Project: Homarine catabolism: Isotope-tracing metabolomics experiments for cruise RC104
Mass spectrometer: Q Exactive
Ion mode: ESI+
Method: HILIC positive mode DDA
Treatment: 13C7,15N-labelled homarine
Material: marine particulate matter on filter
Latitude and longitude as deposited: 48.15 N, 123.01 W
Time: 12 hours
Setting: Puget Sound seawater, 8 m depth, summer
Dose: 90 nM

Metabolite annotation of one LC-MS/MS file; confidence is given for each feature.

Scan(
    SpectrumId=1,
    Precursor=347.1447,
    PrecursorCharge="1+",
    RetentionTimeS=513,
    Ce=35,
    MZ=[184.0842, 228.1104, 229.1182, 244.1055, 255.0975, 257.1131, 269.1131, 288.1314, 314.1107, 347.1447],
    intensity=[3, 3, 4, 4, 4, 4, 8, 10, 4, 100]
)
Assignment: Ion C14H23N2O8+, likely [M+H]+ of C14H22N2O8; structure open. Class: Carboxylic acids and derivatives. (p = 0.99).
Structure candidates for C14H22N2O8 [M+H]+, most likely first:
12% Porphyra-334, COC1=C(NC(C(=O)O)C(C)O)CC(O)(CO)CC1=NCC(=O)O
88% not listed
Annotated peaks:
347.1447 C14H23N2O8+ precursor
314.1107 C13H18N2O7+•
288.1314 C12H20N2O6+•
269.1131 C12H17N2O5+ (loss of C2H6O3)
257.1131 C11H17N2O5+ (loss of C3H6O3)
255.0975 C11H15N2O5+ (loss of C3H8O3)
244.1055 C10H16N2O5+•
229.1182 C10H17N2O4+ (loss of C4H6O4)
228.1104 C10H16N2O4+•
184.0842 C8H12N2O3+•

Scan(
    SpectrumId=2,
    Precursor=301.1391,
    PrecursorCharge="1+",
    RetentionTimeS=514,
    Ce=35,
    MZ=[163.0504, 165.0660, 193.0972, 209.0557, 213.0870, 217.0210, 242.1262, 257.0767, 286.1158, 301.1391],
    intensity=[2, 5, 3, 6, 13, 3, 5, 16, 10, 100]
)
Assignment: Ion C13H21N2O6+, likely [M+H]+ of C13H20N2O6; structure open. Class: Carboxylic acids and derivatives. (p = 0.82).
Annotated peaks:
301.1391 C13H21N2O6+ precursor
286.1158 C12H18N2O6+•
257.0767 C10H13N2O6+ (loss of C3H8)
242.1262 C11H18N2O4+•
213.0870 C9H13N2O4+ (loss of C4H8O2)
193.0972 C10H13N2O2+ (loss of C3H8O4)
165.0660 C8H9N2O2+ (loss of C5H12O4)
163.0504 C8H7N2O2+ (loss of C5H14O4)

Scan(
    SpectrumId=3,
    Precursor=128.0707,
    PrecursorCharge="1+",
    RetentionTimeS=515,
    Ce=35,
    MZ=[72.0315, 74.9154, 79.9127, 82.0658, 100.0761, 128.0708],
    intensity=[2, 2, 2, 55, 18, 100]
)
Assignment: Ion formula C6H10NO2+; adduct and structure open. Class: Carboxylic acids and derivatives. (p = 0.96).
Structure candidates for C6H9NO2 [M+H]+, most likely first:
6% 2-azabicyclo[3.1.0]hexan-1-yl formate, O=COC12CC1CCN2
4% 3-ethenylmorpholin-2-one, C=CC1NCCOC1=O
90% not listed
Annotated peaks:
128.0708 C6H10NO2+ precursor
100.0761 C5H10NO+ (loss of CO)
82.0658 C5H8N+ (loss of CH2O2)

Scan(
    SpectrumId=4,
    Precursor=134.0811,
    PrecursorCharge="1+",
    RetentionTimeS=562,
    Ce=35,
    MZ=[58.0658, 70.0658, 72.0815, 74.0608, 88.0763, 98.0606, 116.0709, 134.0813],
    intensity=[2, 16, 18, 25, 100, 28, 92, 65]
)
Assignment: Ion C5H12NO3+, likely [M+H]+ of C5H11NO3; structure open. Class: Carboxylic acids and derivatives. (p = 0.99).
Structure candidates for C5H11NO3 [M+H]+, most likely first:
6% 2-Amino-4-hydroxy-3-methylbutanoic acid, CC(CO)C(N)C(=O)O
6% CC(C)(O)C(N)C(=O)O
4% CCC(O)C(N)C(=O)O
84% not listed
Annotated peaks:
134.0813 C5H12NO3+ precursor
116.0709 C5H10NO2+ (loss of H2O)
98.0606 C5H8NO+ (loss of 2 H2O)
88.0763 C4H10NO+ (loss of CH2O2)
74.0608 C3H8NO+ (loss of C2H4O2)
72.0815 C4H10N+ (loss of CH2O3)
70.0658 C4H8N+ (loss of CH2O2 + H2O)

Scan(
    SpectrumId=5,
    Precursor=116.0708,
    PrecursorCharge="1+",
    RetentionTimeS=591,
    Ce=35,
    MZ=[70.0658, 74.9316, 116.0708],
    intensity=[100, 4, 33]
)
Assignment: Ion formula C5H10NO2+; adduct and structure open. Class: Carboxylic acids and derivatives. (p = 1.00).
Structure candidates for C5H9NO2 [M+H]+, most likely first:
18% Proline, O=C(O)C1CCCN1
82% not listed
Annotated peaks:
116.0708 C5H10NO2+ precursor
70.0658 C4H8N+ (loss of CH2O2)

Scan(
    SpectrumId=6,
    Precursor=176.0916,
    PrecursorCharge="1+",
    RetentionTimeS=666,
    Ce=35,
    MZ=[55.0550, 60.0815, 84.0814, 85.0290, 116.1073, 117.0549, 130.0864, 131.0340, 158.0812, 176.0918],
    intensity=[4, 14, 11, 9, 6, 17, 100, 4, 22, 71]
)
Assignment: Ion C7H14NO4+, likely [M+H]+ of C7H13NO4; structure open. Class: Carboxylic acids and derivatives. (p = 0.96).
Structure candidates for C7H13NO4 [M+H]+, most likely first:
19% 2-(dimethylamino)pentanedioic acid, CN(C)C(CCC(=O)O)C(=O)O
3% 2-(ethylamino)pentanedioic acid, CCNC(CCC(=O)O)C(=O)O
78% not listed
Annotated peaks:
176.0918 C7H14NO4+ precursor
158.0812 C7H12NO3+ (loss of H2O)
131.0340 C5H7O4+ (loss of C2H7N)
130.0864 C6H12NO2+ (loss of CH2O2)
117.0549 C5H9O3+ (loss of C2H5NO)
85.0290 C4H5O2+ (loss of C3H9NO2)
84.0814 C5H10N+ (loss of C2H4O4)
60.0815 C3H10N+ (loss of C4H4O4)

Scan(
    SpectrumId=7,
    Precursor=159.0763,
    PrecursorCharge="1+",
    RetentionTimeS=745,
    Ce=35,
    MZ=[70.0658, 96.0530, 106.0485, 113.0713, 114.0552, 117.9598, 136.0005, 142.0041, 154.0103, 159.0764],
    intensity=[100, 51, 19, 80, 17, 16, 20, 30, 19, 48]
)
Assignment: Ion formula C6H11N2O3+; adduct and structure open. Another ion of the same compound would help confirm this. (p = 0.98).
Annotated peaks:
159.0764 C6H11N2O3+ precursor
114.0552 C5H8NO2+ (loss of CH3NO)
113.0713 C5H9N2O+ (loss of CH2O2)
70.0658 C4H8N+ (loss of C2H3NO3)

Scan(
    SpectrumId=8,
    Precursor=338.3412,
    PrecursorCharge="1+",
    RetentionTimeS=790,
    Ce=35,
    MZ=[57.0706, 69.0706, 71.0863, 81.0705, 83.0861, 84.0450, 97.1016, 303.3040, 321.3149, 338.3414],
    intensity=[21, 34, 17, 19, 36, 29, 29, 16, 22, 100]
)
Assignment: Ion formula C22H44NO+; adduct and structure open. Class: Fatty Acyls. (p = 1.00).
Annotated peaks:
338.3414 C22H44NO+ precursor
97.1016 C7H13+
84.0450 C4H6NO+
83.0861 C6H11+
81.0705 C6H9+
71.0863 C5H11+
69.0706 C5H9+
57.0706 C4H9+

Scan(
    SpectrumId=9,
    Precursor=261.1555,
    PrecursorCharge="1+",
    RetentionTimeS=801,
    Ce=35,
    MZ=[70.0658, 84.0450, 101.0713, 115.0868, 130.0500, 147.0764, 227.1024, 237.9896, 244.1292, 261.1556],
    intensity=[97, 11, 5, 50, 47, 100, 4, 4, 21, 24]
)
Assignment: Ion C10H21N4O4+, likely [M+H]+ of C10H20N4O4; structure open. Class: Carboxylic acids and derivatives. (p = 0.99).
Structure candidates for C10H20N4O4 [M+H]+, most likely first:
16% NCCCC(N)C(=O)NC(CCC(N)=O)C(=O)O (in silico)
84% not listed
Annotated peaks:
261.1556 C10H21N4O4+ precursor
244.1292 C10H18N3O4+ (loss of NH3)
147.0764 C5H11N2O3+ (loss of C5H10N2O)
130.0500 C5H8NO3+ (loss of C5H13N3O)
115.0868 C5H11N2O+ (loss of C5H10N2O3)
101.0713 C4H9N2O+ (loss of C6H12N2O3)
84.0450 C4H6NO+ (loss of C6H15N3O3)
70.0658 C4H8N+ (loss of C6H13N3O4)

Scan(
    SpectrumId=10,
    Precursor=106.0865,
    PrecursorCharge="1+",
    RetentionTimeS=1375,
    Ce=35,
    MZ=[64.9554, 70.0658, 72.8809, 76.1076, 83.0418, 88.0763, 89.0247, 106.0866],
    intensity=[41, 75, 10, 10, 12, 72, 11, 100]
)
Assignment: Ion formula C4H12NO2+; adduct and structure open. Another ion of the same compound would help confirm this. (p = 0.98).
Annotated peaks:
106.0866 C4H12NO2+ precursor
88.0763 C4H10NO+ (loss of H2O)
70.0658 C4H8N+ (loss of 2 H2O)
